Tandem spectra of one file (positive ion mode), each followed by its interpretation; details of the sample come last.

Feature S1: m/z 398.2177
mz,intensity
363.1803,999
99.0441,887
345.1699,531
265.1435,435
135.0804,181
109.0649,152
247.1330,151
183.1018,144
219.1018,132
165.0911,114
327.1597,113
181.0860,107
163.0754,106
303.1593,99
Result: C20H32NO7+; most likely C20H28O7 as [M+NH4]+. No structure assigned. Eluted at 7.6 min.
Annotated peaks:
- m/z 99.0441 C5H7O2+
- m/z 109.0649 C7H9O+
- m/z 163.0754 C10H11O2+
- m/z 181.0860 C10H13O3+
- m/z 183.1018 C10H15O3+
- m/z 219.1018 C13H15O3+
- m/z 247.1330 C15H19O3+
- m/z 265.1435 C15H21O4+
- m/z 303.1593 C18H23O4+ loss of C2H9NO3
- m/z 327.1597 C20H23O4+ loss of H9NO3
- m/z 345.1699 C20H25O5+ loss of 2 H2O + NH3
- m/z 363.1803 C20H27O6+ loss of H2O + NH3

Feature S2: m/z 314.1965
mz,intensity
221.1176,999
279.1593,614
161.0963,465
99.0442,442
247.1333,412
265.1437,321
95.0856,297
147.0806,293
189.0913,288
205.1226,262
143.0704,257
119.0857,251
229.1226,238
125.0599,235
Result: Unassigned. Eluted at 7.4 min.

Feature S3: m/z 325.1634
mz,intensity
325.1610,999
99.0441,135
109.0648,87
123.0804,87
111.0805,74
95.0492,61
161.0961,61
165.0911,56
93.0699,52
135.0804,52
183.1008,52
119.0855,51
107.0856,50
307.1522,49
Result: The ion is C15H26NaO6+. This ion alone may not settle the call. Eluted at 6.8 min.
Annotated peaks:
- m/z 93.0699 C7H9+
- m/z 95.0492 C6H7O+
- m/z 99.0441 C5H7O2+
- m/z 107.0856 C8H11+
- m/z 109.0648 C7H9O+
- m/z 111.0805 C7H11O+
- m/z 119.0855 C9H11+
- m/z 161.0961 C11H13O+
- m/z 183.1008 C10H15O3+
- m/z 307.1522 C15H24NaO5+ loss of H2O
- m/z 325.1610 precursor

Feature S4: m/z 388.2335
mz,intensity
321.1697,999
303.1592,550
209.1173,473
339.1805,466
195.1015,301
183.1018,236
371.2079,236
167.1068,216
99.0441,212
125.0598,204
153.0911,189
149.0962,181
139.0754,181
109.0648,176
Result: C19H34NO7+; most likely C19H30O7 as [M+NH4]+. No structure assigned. Eluted at 7.3 min.
Annotated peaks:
- m/z 99.0441 C5H7O2+
- m/z 109.0648 C7H9O+
- m/z 139.0754 C8H11O2+
- m/z 153.0911 C9H13O2+
- m/z 167.1068 C10H15O2+
- m/z 183.1018 C10H15O3+
- m/z 195.1015 C11H15O3+
- m/z 209.1173 C12H17O3+
- m/z 303.1592 C18H23O4+ loss of CH11NO3
- m/z 321.1697 C18H25O5+ loss of CH9NO2
- m/z 339.1805 C18H27O6+ loss of CH7NO

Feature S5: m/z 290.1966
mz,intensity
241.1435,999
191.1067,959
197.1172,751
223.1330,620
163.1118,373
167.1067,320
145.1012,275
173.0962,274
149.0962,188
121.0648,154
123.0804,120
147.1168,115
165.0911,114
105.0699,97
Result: C14H28NO5+; most likely C14H24O5 as [M+NH4]+. No structure assigned. Eluted at 7.5 min.
Possible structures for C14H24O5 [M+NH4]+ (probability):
- dimethyl 4-oxododecanedioate, COC(=O)CCCCCCCC(=O)CCC(=O)OC: 0.06
- dimethyl 6-oxododecanedioate, COC(=O)CCCCCC(=O)CCCCC(=O)OC: 0.05
- other: 0.89
Annotated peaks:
- m/z 105.0699 C8H9+
- m/z 147.1168 C11H15+
- m/z 163.1118 C11H15O+
- m/z 173.0962 C12H13O+
- m/z 191.1067 C12H15O2+ loss of C2H13NO3
- m/z 197.1172 C11H17O3+ loss of C3H11NO2
- m/z 223.1330 C13H19O3+ loss of CH9NO2
- m/z 241.1435 C13H21O4+ loss of CH7NO

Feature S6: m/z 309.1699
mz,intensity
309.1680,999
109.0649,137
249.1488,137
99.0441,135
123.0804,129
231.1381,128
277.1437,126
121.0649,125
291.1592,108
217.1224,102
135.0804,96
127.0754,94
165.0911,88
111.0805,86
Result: The ion is C17H25O5+. Eluted at 7.5 min.
Annotated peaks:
- m/z 99.0441 C5H7O2+
- m/z 109.0649 C7H9O+
- m/z 111.0805 C7H11O+
- m/z 127.0754 C7H11O2+
- m/z 217.1224 C14H17O2+ loss of C3H8O3
- m/z 231.1381 C15H19O2+ loss of C2H6O3
- m/z 249.1488 C15H21O3+ loss of C2H4O2
- m/z 277.1437 C16H21O4+ loss of CH4O
- m/z 291.1592 C17H23O4+ loss of H2O
- m/z 309.1680 precursor

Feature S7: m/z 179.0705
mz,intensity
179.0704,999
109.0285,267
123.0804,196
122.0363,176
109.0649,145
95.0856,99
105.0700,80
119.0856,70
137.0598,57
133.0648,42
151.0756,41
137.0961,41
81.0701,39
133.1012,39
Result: The ion is C10H11O3+. Eluted at 7.2 min.
Annotated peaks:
- m/z 81.0701 C6H9+ loss of C4H2O3
- m/z 95.0856 C7H11+ loss of C3O3
- m/z 105.0700 C8H9+ loss of C2H2O3
- m/z 109.0285 C6H5O2+ loss of C4H6O
- m/z 109.0649 C7H9O+ loss of C3H2O2
- m/z 122.0363 C7H6O2+•
- m/z 133.0648 C9H9O+ loss of CH2O2
- m/z 137.0598 C8H9O2+ loss of C2H2O
- m/z 151.0756 C9H11O2+ loss of CO
- m/z 179.0704 precursor

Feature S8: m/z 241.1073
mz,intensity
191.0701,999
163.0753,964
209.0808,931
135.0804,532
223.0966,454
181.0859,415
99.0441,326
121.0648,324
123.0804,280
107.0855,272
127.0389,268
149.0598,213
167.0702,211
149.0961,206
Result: C12H17O5+; most likely C12H16O5 as [M+H]+. No structure assigned. Eluted at 6.8 min.
Possible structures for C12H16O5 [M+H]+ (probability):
- COC(=O)C1=C(C)OC(C)C2COC(=O)CC12: 0.06
- COC(=O)C1=COC2OCC3(O)C(C)CC1C23: 0.06
- Trichocladinol B, COC(=O)C12C(C)C=CC3OC(C)(OC31)C2O: 0.05
- other: 0.83
Annotated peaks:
- m/z 99.0441 C5H7O2+
- m/z 107.0855 C8H11+
- m/z 127.0389 C6H7O3+
- m/z 149.0598 C9H9O2+ loss of C3H8O3
- m/z 163.0753 C10H11O2+ loss of C2H6O3
- m/z 167.0702 C9H11O3+ loss of C3H6O2
- m/z 181.0859 C10H13O3+ loss of C2H4O2
- m/z 191.0701 C11H11O3+ loss of CH6O2
- m/z 209.0808 C11H13O4+ loss of CH4O
- m/z 223.0966 C12H15O4+ loss of H2O

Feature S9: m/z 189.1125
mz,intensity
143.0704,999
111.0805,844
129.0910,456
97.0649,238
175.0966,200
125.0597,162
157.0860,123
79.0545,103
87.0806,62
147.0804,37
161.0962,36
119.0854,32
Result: C9H17O4+; most likely C9H16O4 as [M+H]+. No structure assigned. Eluted at 7.1 min.
Annotated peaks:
- m/z 79.0545 C6H7+
- m/z 87.0806 C5H11O+
- m/z 97.0649 C6H9O+ loss of C3H8O3
- m/z 111.0805 C7H11O+ loss of C2H6O3
- m/z 129.0910 C7H13O2+ loss of C2H4O2
- m/z 143.0704 C7H11O3+ loss of C2H6O
- m/z 157.0860 C8H13O3+ loss of CH4O
- m/z 175.0966 C8H15O4+ loss of CH2

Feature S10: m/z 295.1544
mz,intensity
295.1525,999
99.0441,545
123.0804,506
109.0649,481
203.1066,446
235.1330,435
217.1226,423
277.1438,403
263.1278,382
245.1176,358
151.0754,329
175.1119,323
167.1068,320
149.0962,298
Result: The ion is C16H23O5+. Eluted at 7.3 min.
Annotated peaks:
- m/z 99.0441 C5H7O2+
- m/z 109.0649 C7H9O+
- m/z 151.0754 C9H11O2+
- m/z 167.1068 C10H15O2+
- m/z 175.1119 C12H15O+
- m/z 203.1066 C13H15O2+ loss of C3H8O3
- m/z 217.1226 C14H17O2+ loss of C2H6O3
- m/z 235.1330 C14H19O3+ loss of C2H4O2
- m/z 245.1176 C15H17O3+ loss of CH6O2
- m/z 263.1278 C15H19O4+ loss of CH4O
- m/z 277.1438 C16H21O4+ loss of H2O
- m/z 295.1525 precursor

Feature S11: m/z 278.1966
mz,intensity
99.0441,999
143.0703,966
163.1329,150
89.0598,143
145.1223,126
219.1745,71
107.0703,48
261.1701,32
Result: C13H28NO5+; most likely C13H24O5 as [M+NH4]+. No structure assigned. Eluted at 7.6 min.
Possible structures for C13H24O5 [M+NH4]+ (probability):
- 2-(2-butoxyethoxy)ethyl 4-oxopentanoate, CCCCOCCOCCOC(=O)CCC(C)=O: 0.40
- other: 0.60
Annotated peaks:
- m/z 89.0598 C4H9O2+
- m/z 99.0441 C5H7O2+
- m/z 107.0703 C4H11O3+
- m/z 143.0703 C7H11O3+
- m/z 145.1223 C8H17O2+
- m/z 163.1329 C8H19O3+

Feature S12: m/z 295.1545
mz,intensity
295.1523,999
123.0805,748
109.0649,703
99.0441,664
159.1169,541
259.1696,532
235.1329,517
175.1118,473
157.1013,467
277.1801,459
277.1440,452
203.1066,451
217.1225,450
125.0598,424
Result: Unknown. Eluted at 7.1 min.

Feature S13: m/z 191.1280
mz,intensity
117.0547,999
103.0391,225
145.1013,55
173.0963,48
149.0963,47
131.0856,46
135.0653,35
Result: C9H19O4+; most likely C9H18O4 as [M+H]+. No structure assigned. Eluted at 7.0 min.
Annotated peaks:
- m/z 103.0391 C4H7O3+ loss of C5H12O
- m/z 117.0547 C5H9O3+ loss of C4H10O

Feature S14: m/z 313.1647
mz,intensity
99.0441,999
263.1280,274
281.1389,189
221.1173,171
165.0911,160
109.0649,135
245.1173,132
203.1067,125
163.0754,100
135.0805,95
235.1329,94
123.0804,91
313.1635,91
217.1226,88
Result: The ion is C16H25O6+. Eluted at 6.8 min.
Annotated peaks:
- m/z 99.0441 C5H7O2+
- m/z 109.0649 C7H9O+
- m/z 163.0754 C10H11O2+
- m/z 203.1067 C13H15O2+
- m/z 217.1226 C14H17O2+ loss of C2H8O4
- m/z 221.1173 C13H17O3+ loss of C3H8O3
- m/z 235.1329 C14H19O3+ loss of C2H6O3
- m/z 245.1173 C15H17O3+ loss of CH8O3
- m/z 263.1280 C15H19O4+ loss of CH6O2
- m/z 281.1389 C15H21O5+ loss of CH4O
- m/z 313.1635 precursor

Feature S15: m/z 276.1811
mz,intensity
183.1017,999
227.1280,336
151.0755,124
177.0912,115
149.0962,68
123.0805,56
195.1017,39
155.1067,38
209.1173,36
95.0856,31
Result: Best ion formula, uncertain: C13H26NO5+. Eluted at 6.9 min.
Annotated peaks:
- m/z 151.0755 C9H11O2+
- m/z 177.0912 C11H13O2+ loss of C2H13NO3
- m/z 183.1017 C10H15O3+ loss of C3H11NO2
- m/z 227.1280 C12H19O4+ loss of CH7NO

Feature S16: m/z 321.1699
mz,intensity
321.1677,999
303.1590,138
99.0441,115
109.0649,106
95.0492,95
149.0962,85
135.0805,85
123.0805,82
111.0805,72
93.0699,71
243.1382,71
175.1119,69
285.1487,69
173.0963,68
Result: No annotation. Eluted at 7.5 min.

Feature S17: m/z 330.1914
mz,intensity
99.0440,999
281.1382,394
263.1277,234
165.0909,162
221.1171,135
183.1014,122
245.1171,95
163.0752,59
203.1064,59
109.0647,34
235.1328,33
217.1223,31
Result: C16H28NO6+; most likely C16H24O6 as [M+NH4]+. No structure assigned. Eluted at 6.7 min.
Annotated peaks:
- m/z 99.0440 C5H7O2+
- m/z 163.0752 C10H11O2+
- m/z 183.1014 C10H15O3+
- m/z 203.1064 C13H15O2+
- m/z 221.1171 C13H17O3+
- m/z 245.1171 C15H17O3+ loss of CH11NO3
- m/z 263.1277 C15H19O4+ loss of CH9NO2
- m/z 281.1382 C15H21O5+ loss of CH7NO

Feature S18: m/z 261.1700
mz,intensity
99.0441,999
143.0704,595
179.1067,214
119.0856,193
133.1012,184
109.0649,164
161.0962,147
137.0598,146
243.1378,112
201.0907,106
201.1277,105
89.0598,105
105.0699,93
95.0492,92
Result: C13H25O5+; most likely C13H24O5 as [M+H]+. No structure assigned. Eluted at 7.6 min.
Possible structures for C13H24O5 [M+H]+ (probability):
- 2-(2-butoxyethoxy)ethyl 4-oxopentanoate, CCCCOCCOCCOC(=O)CCC(C)=O: 0.29
- other: 0.71
Annotated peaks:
- m/z 89.0598 C4H9O2+
- m/z 95.0492 C6H7O+
- m/z 99.0441 C5H7O2+
- m/z 105.0699 C8H9+
- m/z 109.0649 C7H9O+
- m/z 119.0856 C9H11+
- m/z 137.0598 C8H9O2+
- m/z 143.0704 C7H11O3+
- m/z 161.0962 C11H13O+
- m/z 179.1067 C11H15O2+ loss of C2H10O3

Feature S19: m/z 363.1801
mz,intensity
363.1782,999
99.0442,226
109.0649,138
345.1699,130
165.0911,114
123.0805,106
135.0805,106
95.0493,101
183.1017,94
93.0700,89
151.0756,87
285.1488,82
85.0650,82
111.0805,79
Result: The ion is C20H27O6+. Eluted at 7.5 min.
Annotated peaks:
- m/z 85.0650 C5H9O+
- m/z 93.0700 C7H9+
- m/z 95.0493 C6H7O+
- m/z 99.0442 C5H7O2+
- m/z 109.0649 C7H9O+
- m/z 111.0805 C7H11O+
- m/z 151.0756 C9H11O2+
- m/z 183.1017 C10H15O3+
- m/z 285.1488 C18H21O3+ loss of C2H6O3
- m/z 345.1699 C20H25O5+ loss of H2O
- m/z 363.1782 precursor

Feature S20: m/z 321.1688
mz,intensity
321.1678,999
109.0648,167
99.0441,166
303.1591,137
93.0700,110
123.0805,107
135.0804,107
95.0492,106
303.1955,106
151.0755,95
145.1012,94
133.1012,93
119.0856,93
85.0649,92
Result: The ion is C18H25O5+. Eluted at 7.1 min.
Annotated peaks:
- m/z 85.0649 C5H9O+
- m/z 93.0700 C7H9+
- m/z 95.0492 C6H7O+
- m/z 99.0441 C5H7O2+
- m/z 109.0648 C7H9O+
- m/z 119.0856 C9H11+
- m/z 151.0755 C9H11O2+
- m/z 303.1591 C18H23O4+ loss of H2O
- m/z 321.1678 precursor

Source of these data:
Source given for the study: environmental samples
Instrument: Q Exactive
Preparation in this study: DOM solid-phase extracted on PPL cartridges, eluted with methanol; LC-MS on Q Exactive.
Run details: setting: water depth 150 m; extract: PPL solid-phase extraction, methanol; material: seawater dissolved organic matter (PPL extract)
Data set: DOM - Patagonia Fjord
MassIVE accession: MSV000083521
